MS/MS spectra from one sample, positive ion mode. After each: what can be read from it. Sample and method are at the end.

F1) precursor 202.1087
(161.082,999) <C8H9N4+ (C2H3N lost)>
(202.109,322) <precursor>
(120.056,166) <C6H6N3+ (C4H6N2 lost)>
(179.093,108)
(162.088,91)
(134.071,74) <C7H8N3+ (C3H4N2 lost)>
(93.045,69) <C5H5N2+>
(136.087,59) <C7H10N3+ (C3H2N2 lost)>
(163.098,55) <C8H11N4+ (C2HN lost)>
(175.098,55) <C9H11N4+ (HCN lost)>
(121.064,55)
(135.067,53)
(122.072,50) <C6H8N3+ (C4H4N2 lost)>
(79.030,45) <C4H3N2+>
(162.077,42) <C7H8N5+ (C3H4 lost)>
(95.061,42) <C5H7N2+>
(119.061,38)
(124.087,33)
Call: Composition C10H12N5+; not identified further. RT = 7.7 min

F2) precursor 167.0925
(125.082,999) <C5H9N4+ (C2H2O lost)>
(124.087,146) <C6H10N3+ (HNCO lost)>
(167.092,144) <precursor>
(150.103,76)
(109.076,61) <C6H9N2+ (CH2N2O lost)>
(126.086,54)
(122.071,38)
(111.092,33)
(126.103,29)
(97.076,25)
(126.066,23)
(83.061,23)
(110.072,22)
(98.072,21)
(125.107,20)
Call: Likely formula C7H10N4O ([M+H]+, ion C7H11N4O+). RT = 7.7 min.
Structure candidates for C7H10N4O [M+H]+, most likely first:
- CC(=O)Nc1nc(C)nc(C)n1 (in silico): 0.06
- CC(=O)Nc1nnc(C)c(C)n1 (in silico): 0.05
- N-[6-(methylamino)pyrimidin-4-yl]acetamide, CNc1cc(NC(C)=O)ncn1: 0.04
- other: 0.85

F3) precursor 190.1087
(149.082,999) <C7H9N4+ (C2H3N lost)>
(190.109,391) <precursor>
(148.087,310) <C8H10N3+ (CH2N2 lost)>
(107.061,192) <C6H7N2+ (C3H5N3 lost)>
(110.072,180) <C5H8N3+ (C4H4N2 lost)>
(150.089,155)
(108.056,143) <C5H6N3+ (C4H6N2 lost)>
(124.087,135) <C6H10N3+ (C3H2N2 lost)>
(80.050,133) <C5H6N+>
(163.098,125) <C8H11N4+ (HCN lost)>
(122.071,125) <C6H8N3+ (C3H4N2 lost)>
(111.080,116)
(173.082,113) <C9H9N4+ (NH3 lost)>
(150.102,108) <C8H12N3+ (CN2 lost)>
(151.098,107) <C7H11N4+ (C2HN lost)>
(109.076,98) <C6H9N2+ (C3H3N3 lost)>
(175.098,75)
(81.045,61) <C4H5N2+>
Call: Composition C9H12N5+; not identified further. RT = 7.7 min

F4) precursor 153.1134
(112.087,999) <C5H10N3+ (C2H3N lost)>
(153.113,553) <precursor>
(111.092,397) <C6H11N2+ (CH2N2 lost)>
(136.087,326) <C7H10N3+ (NH3 lost)>
(95.061,236) <C5H7N2+ (C2H6N2 lost)>
(110.072,198) <C5H8N3+ (C2H5N lost)>
(111.080,166)
(85.077,122) <C4H9N2+ (C3H4N2 lost)>
(109.076,118) <C6H9N2+ (CH4N2 lost)>
(97.076,92) <C5H9N2+ (C2H4N2 lost)>
(83.061,69) <C4H7N2+ (C3H6N2 lost)>
(112.036,64)
(137.107,64)
(138.102,49)
(114.103,44) <C5H12N3+ (C2HN lost)>
(113.108,43) <C6H13N2+ (CN2 lost)>
(113.091,42)
(96.081,40) <C6H10N+ (CH3N3 lost)>
Call: Composition C7H13N4+; not identified further. RT = 7.7 min

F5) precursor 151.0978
(111.079,999)
(151.098,858) <precursor>
(110.072,622) <C5H8N3+ (C2H3N lost)>
(112.088,255) <C5H10N3+ (C2HN lost)>
(109.076,207) <C6H9N2+ (CH2N2 lost)>
(124.087,191) <C6H10N3+ (HCN lost)>
(111.091,179) <C6H11N2+ (CN2 lost)>
(88.005,152)
(134.071,125) <C7H8N3+ (NH3 lost)>
(136.087,113)
(83.061,112) <C4H7N2+ (C3H4N2 lost)>
(95.061,101) <C5H7N2+ (C2H4N2 lost)>
(97.076,92) <C5H9N2+ (C2H2N2 lost)>
(87.005,79)
(122.071,65) <C6H8N3+ (CH3N lost)>
(135.092,65)
(97.010,63)
(85.077,55) <C4H9N2+ (C3H2N2 lost)>
Call: Composition C7H11N4+; not identified further. RT = 7.7 min

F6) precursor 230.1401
(230.140,999) <precursor>
(148.087,249) <C8H10N3+ (C4H6N2 lost)>
(189.113,172) <C10H13N4+ (C2H3N lost)>
(149.071,118)
(190.097,91)
(107.061,53) <C6H7N2+>
(213.113,44) <C12H13N4+ (NH3 lost)>
(124.087,29) <C6H10N3+>
(184.889,26)
(172.087,25) <C10H10N3+ (C2H6N2 lost)>
(149.090,17)
(190.117,16)
(165.965,12)
(125.071,11)
(121.974,11)
(80.949,10)
(84.046,8)
(82.946,8)
Call: Composition C12H16N5+; not identified further. RT = 7.8 min

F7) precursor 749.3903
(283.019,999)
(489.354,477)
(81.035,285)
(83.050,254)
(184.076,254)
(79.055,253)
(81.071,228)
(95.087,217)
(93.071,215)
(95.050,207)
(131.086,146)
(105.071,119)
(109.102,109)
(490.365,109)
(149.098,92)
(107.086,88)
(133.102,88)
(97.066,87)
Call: Unassigned. RT = 7.8 min

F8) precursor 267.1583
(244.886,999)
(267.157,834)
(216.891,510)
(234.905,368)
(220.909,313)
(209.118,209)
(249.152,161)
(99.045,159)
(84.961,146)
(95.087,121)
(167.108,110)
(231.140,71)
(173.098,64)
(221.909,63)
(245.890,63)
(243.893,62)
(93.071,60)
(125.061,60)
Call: Unassigned. RT = 8.0 min

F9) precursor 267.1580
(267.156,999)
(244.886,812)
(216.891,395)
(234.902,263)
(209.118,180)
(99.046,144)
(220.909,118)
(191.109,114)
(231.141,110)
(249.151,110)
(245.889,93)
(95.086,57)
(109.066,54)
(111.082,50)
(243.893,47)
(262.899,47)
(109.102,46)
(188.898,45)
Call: Unknown. RT = 8.2 min

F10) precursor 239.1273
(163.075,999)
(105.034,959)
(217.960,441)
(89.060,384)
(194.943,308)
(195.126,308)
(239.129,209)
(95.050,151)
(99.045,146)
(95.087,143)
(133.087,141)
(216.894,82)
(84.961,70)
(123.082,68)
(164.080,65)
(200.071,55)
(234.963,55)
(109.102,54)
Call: Not annotated. RT = 8.3 min

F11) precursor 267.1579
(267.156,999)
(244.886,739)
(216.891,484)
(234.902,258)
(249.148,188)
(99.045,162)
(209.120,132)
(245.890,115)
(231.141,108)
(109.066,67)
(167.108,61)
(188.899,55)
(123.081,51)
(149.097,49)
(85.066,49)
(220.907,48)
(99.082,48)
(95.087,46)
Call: No annotation. RT = 8.3 min

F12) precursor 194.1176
(194.118,999) <precursor>
(135.044,491) <C8H7O2+ (C3H9N lost)>
(170.973,84)
(141.970,53)
(89.060,48)
(136.047,47)
(107.050,42) <C7H7O+ (C4H9NO lost)>
(142.978,38)
(172.953,32)
(188.925,26)
(172.980,21)
(82.934,20)
(109.960,20)
(149.961,19)
(133.087,19)
(135.082,17)
(113.965,17)
(131.952,14)
Call: Composition C11H16NO2+; not identified further. RT = 8.5 min

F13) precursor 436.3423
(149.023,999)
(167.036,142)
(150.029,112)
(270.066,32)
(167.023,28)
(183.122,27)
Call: No confident match or formula. RT = 8.6 min

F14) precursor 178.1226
(178.123,999) <precursor>
(119.049,471) <C8H7O+ (C3H9N lost)>
(91.055,132) <C7H7+ (C4H9NO lost)>
(147.044,100)
(155.975,66)
(120.053,55)
(172.952,52)
(174.985,46)
(161.060,46)
(121.066,29)
(132.971,26)
(98.985,26)
(105.071,25)
(131.976,21)
(113.965,20)
(133.103,18)
(88.023,17)
(141.960,17)
Call: Composition C11H16NO+; not identified further. RT = 8.6 min

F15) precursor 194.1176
(194.117,999) <precursor>
(135.044,482) <C8H7O2+ (C3H9N lost)>
(170.973,83)
(89.060,60)
(141.970,51)
(136.047,49)
(142.978,36)
(107.049,35) <C7H7O+ (C4H9NO lost)>
(172.954,27)
(135.080,22)
(188.924,21)
(149.963,19)
(109.960,18)
(133.087,18)
(172.979,17)
(113.965,15)
(93.071,14)
(149.098,13)
Call: Composition C11H16NO2+; not identified further. RT = 8.6 min

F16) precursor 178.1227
(178.123,999) <precursor>
(119.049,522) <C8H7O+ (C3H9N lost)>
(91.055,131) <C7H7+ (C4H9NO lost)>
(147.044,81)
(172.952,50)
(174.985,48)
(155.975,46)
(120.053,45)
(161.062,44)
(98.986,23)
(154.943,19)
(133.102,19)
(132.971,19)
(121.066,18)
(88.023,17)
(133.066,17)
(131.975,14)
(141.960,14)
Call: Composition C11H16NO+; not identified further. RT = 8.7 min

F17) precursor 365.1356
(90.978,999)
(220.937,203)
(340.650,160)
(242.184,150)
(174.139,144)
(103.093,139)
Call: Not annotated. RT = 8.7 min

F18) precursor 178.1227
(178.123,999) <precursor>
(119.049,509) <C8H7O+ (C3H9N lost)>
(91.055,124) <C7H7+ (C4H9NO lost)>
(147.044,93)
(172.952,60)
(155.975,59)
(161.060,55)
(174.985,53)
(120.053,45)
(98.986,32)
(88.023,25)
(133.066,23)
(132.971,23)
(154.943,22)
(105.071,22)
(113.965,20)
(133.103,19)
(121.066,19)
Call: Composition C11H16NO+; not identified further. RT = 8.8 min

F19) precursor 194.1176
(194.118,999) <precursor>
(135.044,515) <C8H7O2+ (C3H9N lost)>
(170.973,114)
(89.060,90)
(136.047,58)
(141.970,44)
(107.050,42) <C7H7O+ (C4H9NO lost)>
(142.978,38)
(172.953,27)
(109.960,24)
(172.979,23)
(82.935,23)
(188.927,21)
(149.963,21)
(135.082,18)
(113.965,18)
(93.071,17)
(154.943,16)
Call: Composition C11H16NO2+; not identified further. RT = 8.8 min

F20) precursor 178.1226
(178.123,999) <precursor>
(119.049,490) <C8H7O+ (C3H9N lost)>
(91.055,134) <C7H7+ (C4H9NO lost)>
(147.044,105)
(155.975,61)
(172.952,60)
(174.985,55)
(161.059,44)
(120.053,41)
(132.971,30)
(105.071,26)
(131.976,24)
(121.066,23)
(133.103,23)
(133.066,23)
(98.985,20)
(88.023,20)
(150.981,17)
Call: Composition C11H16NO+; not identified further. RT = 8.9 min

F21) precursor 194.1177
(194.118,999) <precursor>
(135.044,490) <C8H7O2+ (C3H9N lost)>
(170.973,114)
(89.060,86)
(136.047,57)
(107.050,52) <C7H7O+ (C4H9NO lost)>
(141.970,50)
(142.978,47)
(172.953,37)
(109.960,24)
(149.963,23)
(135.082,22)
(188.927,21)
(113.965,20)
(133.087,20)
(82.935,20)
(125.966,20)
(172.980,19)
Call: Composition C11H16NO2+; not identified further. RT = 8.9 min

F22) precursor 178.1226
(178.123,999) <precursor>
(119.049,530) <C8H7O+ (C3H9N lost)>
(91.055,128) <C7H7+ (C4H9NO lost)>
(147.044,117)
(161.062,73)
(172.953,72)
(174.985,60)
(120.054,48)
(155.975,48)
(98.985,34)
(154.944,25)
(88.023,20)
(161.097,18)
(133.066,12)
(105.071,11)
(131.975,11)
(141.960,11)
(121.066,11)
Call: Composition C11H16NO+; not identified further. RT = 8.9 min

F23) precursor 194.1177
(194.118,999) <precursor>
(135.044,494) <C8H7O2+ (C3H9N lost)>
(170.973,118)
(89.060,60)
(142.978,55)
(141.970,46)
(107.050,43) <C7H7O+ (C4H9NO lost)>
(136.047,41)
(172.953,32)
(149.962,26)
(109.959,25)
(188.928,23)
(172.980,20)
(82.935,20)
(135.082,20)
(113.965,19)
(133.087,18)
(149.097,15)
Call: Composition C11H16NO2+; not identified further. RT = 9.0 min

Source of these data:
Source given for the study: environmental samples
Mass spectrometer: Q-Exactive
Preparation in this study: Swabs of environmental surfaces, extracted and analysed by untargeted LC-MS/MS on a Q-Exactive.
Material: environmental swab
Setting: human habitat
Dataset: MS Human Habitat Group 2
